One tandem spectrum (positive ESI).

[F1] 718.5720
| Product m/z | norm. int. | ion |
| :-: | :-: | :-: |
| 184.0744 | 100 |  |
| 679.4647 | 14 |  |
| 577.5213 | 10 | C37H69O4+ |
| 120.9694 | 7 | C2H2O4P+ |
| 109.1006 | 6 |  |
| 718.5627 | 5 |  |
| 578.5125 | 5 |  |
| 164.0058 | 5 |  |
| 185.0791 | 4 |  |
| 139.1189 | 4 |  |
| 439.2348 | 4 |  |
| 339.3009 | 3 |  |
| 581.4912 | 3 |  |
| 279.2748 | 3 |  |
| 135.1185 | 3 |  |
| 147.0597 | 3 |  |
| 104.1054 | 3 |  |
| 548.4023 | 3 |  |
| 184.1463 | 3 |  |
| 653.5437 | 3 |  |
| 236.9909 | 2 |  |
| 167.0332 | 2 |  |
-> ether phosphatidylcholine; PC O-32:1; C40H80NO7P; [M+H]+. RT = 711 s

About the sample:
Organism: Homo sapiens
Acquired on: maXis
Preparation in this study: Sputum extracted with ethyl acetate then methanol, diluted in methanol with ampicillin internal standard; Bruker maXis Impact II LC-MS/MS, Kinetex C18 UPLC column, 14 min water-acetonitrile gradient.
Clinical group: cystic fibrosis
Extract: ethyl acetate and methanol
Material: sputum
Method: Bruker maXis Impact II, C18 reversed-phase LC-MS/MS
Title: Longitudinal CF Sputum Samples
